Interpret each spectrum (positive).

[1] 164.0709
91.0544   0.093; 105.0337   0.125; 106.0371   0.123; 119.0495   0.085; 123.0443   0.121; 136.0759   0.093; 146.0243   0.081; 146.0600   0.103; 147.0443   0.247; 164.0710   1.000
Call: Ion formula C9H10NO2+; adduct and structure open. (p = 1.00). Eluted at 0.4 min.
Peak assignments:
- m/z 164.0710 precursor
- m/z 147.0443 C9H7O2+ (NH3 lost)
- m/z 146.0600 C9H8NO+ (H2O lost)
- m/z 136.0759 C8H10NO+ (CO lost)
- m/z 123.0443 C7H7O2+ (C2H3N lost)
- m/z 119.0495 C8H7O+ (CH3NO lost)
- m/z 105.0337 C7H5O+ (C2H5NO lost)
- m/z 91.0544 C7H7+ (C2H3NO2 lost)

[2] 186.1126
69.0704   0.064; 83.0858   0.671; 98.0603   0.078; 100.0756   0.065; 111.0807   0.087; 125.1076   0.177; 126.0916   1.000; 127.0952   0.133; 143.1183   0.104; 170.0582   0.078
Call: Ion formula C9H16NO3+; adduct and structure open. (p = 0.99). Eluted at 0.5 min.
Peak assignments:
- m/z 126.0916 C7H12NO+ (C2H4O2 lost)
- m/z 111.0807 C7H11O+ (C2H5NO2 lost)
- m/z 100.0756 C5H10NO+ (C4H6O2 lost)
- m/z 98.0603 C5H8NO+ (C4H8O2 lost)
- m/z 83.0858 C6H11+
- m/z 69.0704 C5H9+

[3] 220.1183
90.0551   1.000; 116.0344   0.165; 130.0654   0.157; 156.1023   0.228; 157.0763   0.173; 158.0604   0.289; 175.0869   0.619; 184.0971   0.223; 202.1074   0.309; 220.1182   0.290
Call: C9H17NO5, seen as [M+H]+; assigned to pantothenic acid, CC(C)(CO)C(O)C(=O)NCCC(=O)O. (p = 0.94). Eluted at 0.5 min.
Ranked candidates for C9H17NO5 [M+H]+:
- 94% pantothenic acid, CC(C)(CO)C(O)C(=O)NCCC(=O)O
- 6% none of these
Peak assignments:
- m/z 220.1182 precursor
- m/z 202.1074 C9H16NO4+ (H2O lost)
- m/z 184.0971 C9H14NO3+ (2 H2O lost)
- m/z 156.1023 C8H14NO2+ (CH2O2 + H2O lost)
- m/z 130.0654 C9H8N+ (H10O5 lost)
- m/z 116.0344 C4H6NO3+
- m/z 90.0551 C3H8NO2+

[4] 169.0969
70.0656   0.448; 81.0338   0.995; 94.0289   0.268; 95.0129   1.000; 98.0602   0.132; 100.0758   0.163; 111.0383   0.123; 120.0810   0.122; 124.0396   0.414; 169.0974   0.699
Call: Likely formula C8H12N2O2 ([M+H]+, ion C8H13N2O2+). (p = 0.89). Eluted at 0.5 min.
Ranked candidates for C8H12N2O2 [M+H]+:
- 44% N-(3-aminopropyl)furan-2-carboxamide, NCCCNC(=O)c1ccco1
- 15% Cyclo(-Ala-Pro), CC1N=C(O)C2CCCN2C1=O
- 41% none of these
Peak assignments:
- m/z 169.0974 precursor
- m/z 124.0396 C6H6NO2+ (C2H7N lost)
- m/z 100.0758 C5H10NO+ (C3H3NO lost)
- m/z 98.0602 C5H8NO+ (C3H5NO lost)
- m/z 95.0129 C5H3O2+ (C3H10N2 lost)
- m/z 94.0289 C5H4NO+ (C3H9NO lost)
- m/z 81.0338 C5H5O+ (C3H8N2O lost)
- m/z 70.0656 C4H8N+ (C4H5NO2 lost)

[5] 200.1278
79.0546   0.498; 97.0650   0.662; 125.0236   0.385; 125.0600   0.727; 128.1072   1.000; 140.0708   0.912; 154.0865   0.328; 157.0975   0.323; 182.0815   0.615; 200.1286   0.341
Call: Ion formula C10H18NO3+; adduct and structure open. (p = 0.99). Eluted at 0.6 min.
Peak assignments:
- m/z 200.1286 precursor
- m/z 154.0865 C8H12NO2+ (C2H6O lost)
- m/z 140.0708 C7H10NO2+ (C3H8O lost)
- m/z 128.1072 C7H14NO+ (C3H4O2 lost)
- m/z 125.0600 C7H9O2+ (C3H9NO lost)
- m/z 97.0650 C6H9O+
- m/z 79.0546 C6H7+

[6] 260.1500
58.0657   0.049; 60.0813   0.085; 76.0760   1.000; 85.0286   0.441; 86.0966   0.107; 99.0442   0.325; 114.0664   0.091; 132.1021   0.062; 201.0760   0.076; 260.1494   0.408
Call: Level 3: CAR 5:1;O | C12H21NO5 | [M+H]+. The places of the oxygens and of any double bond are not determined. Eluted at 0.6 min.
Peak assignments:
- m/z 260.1494 precursor
- m/z 201.0760 C9H13O5+ (C3H9N lost)
- m/z 132.1021 C6H14NO2+
- m/z 99.0442 C5H7O2+
- m/z 86.0966 C5H12N+
- m/z 85.0286 C4H5O2+
- m/z 76.0760 C3H10NO+
- m/z 60.0813 C3H10N+
- m/z 58.0657 C3H8N+

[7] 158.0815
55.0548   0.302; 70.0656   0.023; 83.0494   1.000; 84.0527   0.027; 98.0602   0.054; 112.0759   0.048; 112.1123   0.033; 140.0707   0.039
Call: Ion formula C7H12NO3+; adduct and structure open. (p = 1.00). Eluted at 0.6 min.
Peak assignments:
- m/z 112.0759 C6H10NO+ (CH2O2 lost)
- m/z 98.0602 C5H8NO+ (C2H4O2 lost)
- m/z 83.0494 C5H7O+ (C2H5NO2 lost)
- m/z 55.0548 C4H7+

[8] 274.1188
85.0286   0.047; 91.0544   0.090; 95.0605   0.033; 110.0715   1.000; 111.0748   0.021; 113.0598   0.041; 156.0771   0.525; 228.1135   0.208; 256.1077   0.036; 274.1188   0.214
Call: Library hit: O=C(Cc1ccccc1)NC(Cc1cnc[nH]1)C(=O)O; C14H15N3O3; [M+H]+. Stereochemistry is not determined. Eluted at 0.7 min.
Peak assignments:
- m/z 274.1188 precursor
- m/z 256.1077 C14H14N3O2+ (H2O lost)
- m/z 228.1135 C13H14N3O+ (CH2O2 lost)
- m/z 156.0771 C6H10N3O2+
- m/z 110.0715 C5H8N3+ histidine immonium
- m/z 95.0605 C5H7N2+
- m/z 91.0544 C7H7+ benzyl/tropylium

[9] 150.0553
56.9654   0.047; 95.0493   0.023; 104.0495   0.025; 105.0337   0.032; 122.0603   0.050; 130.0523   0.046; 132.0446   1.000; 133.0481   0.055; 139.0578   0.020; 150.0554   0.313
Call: Ion formula C8H8NO2+; adduct and structure open. (p = 1.00). Eluted at 0.7 min.
Peak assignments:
- m/z 150.0554 precursor
- m/z 132.0446 C8H6NO+ (H2O lost)
- m/z 122.0603 C7H8NO+ (CO lost)

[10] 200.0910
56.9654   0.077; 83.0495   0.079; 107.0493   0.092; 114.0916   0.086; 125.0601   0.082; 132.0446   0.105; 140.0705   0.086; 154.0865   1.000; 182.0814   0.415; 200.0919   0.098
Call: Ion formula C9H14NO4+; adduct and structure open. (p = 0.99). Eluted at 0.7 min.
Peak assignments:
- m/z 200.0919 precursor
- m/z 182.0814 C9H12NO3+ (H2O lost)
- m/z 154.0865 C8H12NO2+ (CH2O2 lost)
- m/z 140.0705 C7H10NO2+ (C2H4O2 lost)
- m/z 132.0446 C8H6NO+ (CH8O3 lost)
- m/z 125.0601 C7H9O2+ (C2H5NO2 lost)
- m/z 114.0916 C6H12NO+ (C3H2O3 lost)
- m/z 107.0493 C7H7O+ (C2H7NO3 lost)
- m/z 83.0495 C5H7O+

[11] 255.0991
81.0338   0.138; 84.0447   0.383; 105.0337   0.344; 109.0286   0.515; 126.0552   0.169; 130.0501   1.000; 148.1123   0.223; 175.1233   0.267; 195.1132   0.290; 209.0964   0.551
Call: Ion formula C11H15N2O5+; adduct and structure open. Likely class: Carboxylic acids and derivatives. (p = 1.00). Eluted at 0.7 min.
Peak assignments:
- m/z 148.1123 C10H14N+
- m/z 130.0501 C5H8NO3+
- m/z 126.0552 C6H8NO2+
- m/z 109.0286 C6H5O2+
- m/z 105.0337 C7H5O+
- m/z 84.0447 C4H6NO+
- m/z 81.0338 C5H5O+

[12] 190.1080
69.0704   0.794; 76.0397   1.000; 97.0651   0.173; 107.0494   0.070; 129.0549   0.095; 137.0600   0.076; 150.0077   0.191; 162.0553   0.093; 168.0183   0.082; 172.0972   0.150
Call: Ion formula C8H16NO4+; adduct and structure open. Likely class: Carboxylic acids and derivatives. (p = 1.00). Eluted at 0.7 min.
Peak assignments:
- m/z 172.0972 C8H14NO3+ (H2O lost)
- m/z 137.0600 C8H9O2+ (2 H2O + NH3 lost)
- m/z 129.0549 C6H9O3+ (C2H7NO lost)
- m/z 107.0494 C7H7O+ (CH9NO3 lost)
- m/z 97.0651 C6H9O+ (C2H7NO3 lost)
- m/z 76.0397 C2H6NO2+
- m/z 69.0704 C5H9+

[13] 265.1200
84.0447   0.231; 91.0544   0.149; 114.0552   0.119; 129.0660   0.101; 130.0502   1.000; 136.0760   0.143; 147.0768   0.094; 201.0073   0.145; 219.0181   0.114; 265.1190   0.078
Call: C13H16N2O4, seen as [M+H]+; assigned to Phenylacetylglutamine, NC(=O)CCC(NC(=O)Cc1ccccc1)C(=O)O. Likely class: Carboxylic acids and derivatives. (p = 0.92). Eluted at 0.7 min.
Ranked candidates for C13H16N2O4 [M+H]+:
- 92% Phenylacetylglutamine, NC(=O)CCC(NC(=O)Cc1ccccc1)C(=O)O
- 8% none of these
Peak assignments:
- m/z 265.1190 precursor
- m/z 147.0768 C5H11N2O3+
- m/z 136.0760 C8H10NO+
- m/z 130.0502 C5H8NO3+
- m/z 129.0660 C5H9N2O2+
- m/z 114.0552 C5H8NO2+
- m/z 91.0544 C7H7+ benzyl/tropylium
- m/z 84.0447 C4H6NO+

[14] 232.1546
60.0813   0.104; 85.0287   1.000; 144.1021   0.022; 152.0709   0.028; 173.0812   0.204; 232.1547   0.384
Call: [M+H]+ of CAR 4:0, C11H21NO4 (rule-based lipid annotation). Eluted at 0.8 min.
Peak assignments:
- m/z 232.1547 precursor
- m/z 173.0812 C8H13O4+ (C3H9N lost)
- m/z 85.0287 C4H5O2+
- m/z 60.0813 C3H10N+

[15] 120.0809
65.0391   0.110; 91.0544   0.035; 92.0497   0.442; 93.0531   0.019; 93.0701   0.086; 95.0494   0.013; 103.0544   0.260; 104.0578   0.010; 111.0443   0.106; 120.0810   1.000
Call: Ion formula C8H10N+; adduct and structure open. May be an in-source fragment. (p = 1.00). Eluted at 0.8 min.
Peak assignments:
- m/z 120.0810 precursor
- m/z 103.0544 C8H7+ (NH3 lost)
- m/z 93.0701 C7H9+ (HCN lost)
- m/z 92.0497 C6H6N+ (C2H4 lost)
- m/z 91.0544 C7H7+ (CH3N lost)
- m/z 65.0391 C5H5+ (C3H5N lost)

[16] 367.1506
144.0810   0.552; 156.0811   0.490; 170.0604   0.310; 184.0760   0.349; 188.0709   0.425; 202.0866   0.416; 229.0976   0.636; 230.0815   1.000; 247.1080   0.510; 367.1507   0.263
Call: Formula only (level 4): C17H22N2O7, [M+H]+. Eluted at 0.8 min.
Peak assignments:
- m/z 367.1507 precursor
- m/z 247.1080 C13H15N2O3+
- m/z 230.0815 C13H12NO3+
- m/z 229.0976 C13H13N2O2+
- m/z 202.0866 C12H12NO2+
- m/z 188.0709 C11H10NO2+
- m/z 184.0760 C12H10NO+
- m/z 170.0604 C11H8NO+
- m/z 156.0811 C11H10N+
- m/z 144.0810 C10H10N+

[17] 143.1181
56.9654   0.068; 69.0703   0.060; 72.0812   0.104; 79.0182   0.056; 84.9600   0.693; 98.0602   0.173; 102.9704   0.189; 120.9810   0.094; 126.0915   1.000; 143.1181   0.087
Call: Ion formula C7H15N2O+; adduct and structure open. (p = 1.00). Eluted at 0.8 min.
Peak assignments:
- m/z 143.1181 precursor
- m/z 126.0915 C7H12NO+ (NH3 lost)
- m/z 98.0602 C5H8NO+ (C2H7N lost)
- m/z 72.0812 C4H10N+ (C3H5NO lost)
- m/z 69.0703 C5H9+ (C2H6N2O lost)

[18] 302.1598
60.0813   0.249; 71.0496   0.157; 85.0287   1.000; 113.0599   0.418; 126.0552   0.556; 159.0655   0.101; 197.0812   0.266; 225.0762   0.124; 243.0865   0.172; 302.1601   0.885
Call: [M+H]+ of CAR 7:2;O2, C14H23NO6 (rule-based lipid annotation). Eluted at 0.8 min.
Peak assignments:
- m/z 302.1601 precursor
- m/z 243.0865 C11H15O6+ (C3H9N lost)
- m/z 225.0762 C11H13O5+ (C3H11NO lost)
- m/z 197.0812 C10H13O4+
- m/z 159.0655 C7H11O4+
- m/z 126.0552 C6H8NO2+
- m/z 113.0599 C6H9O2+
- m/z 85.0287 C4H5O2+
- m/z 71.0496 C4H7O+
- m/z 60.0813 C3H10N+

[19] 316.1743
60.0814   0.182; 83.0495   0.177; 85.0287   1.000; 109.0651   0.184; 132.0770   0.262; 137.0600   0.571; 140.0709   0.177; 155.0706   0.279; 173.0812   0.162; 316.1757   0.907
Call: Fragments are those of a acylcarnitine. Mass fits CAR 8:2;O2, C15H25NO6, as [M+H]+. The places of the oxygens and of any double bond are not determined. Eluted at 0.8 min.
Peak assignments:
- m/z 316.1757 precursor
- m/z 173.0812 C8H13O4+
- m/z 155.0706 C8H11O3+
- m/z 140.0709 C7H10NO2+
- m/z 137.0600 C8H9O2+
- m/z 109.0651 C7H9O+
- m/z 85.0287 C4H5O2+
- m/z 83.0495 C5H7O+
- m/z 60.0814 C3H10N+

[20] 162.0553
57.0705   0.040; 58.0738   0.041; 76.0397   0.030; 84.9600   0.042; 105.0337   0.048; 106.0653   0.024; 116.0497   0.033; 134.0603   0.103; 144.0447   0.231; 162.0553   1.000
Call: Ion formula C9H8NO2+; adduct and structure open. (p = 0.99). Eluted at 0.9 min.
Peak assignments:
- m/z 162.0553 precursor
- m/z 144.0447 C9H6NO+ (H2O lost)
- m/z 134.0603 C8H8NO+ (CO lost)
- m/z 116.0497 C8H6N+ (CH2O2 lost)
- m/z 106.0653 C7H8N+ (C2O2 lost)
- m/z 105.0337 C7H5O+ (C2H3NO lost)

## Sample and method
Sample origin: Homo sapiens
MS platform: Q Exactive
Method: C18 positive ESI, Q Exactive
Extract: methanol
Material: urine
Clinical group: healthy
Data set: Amerindians UrbanizationGradient
Tags: feces, urine, skin, urban
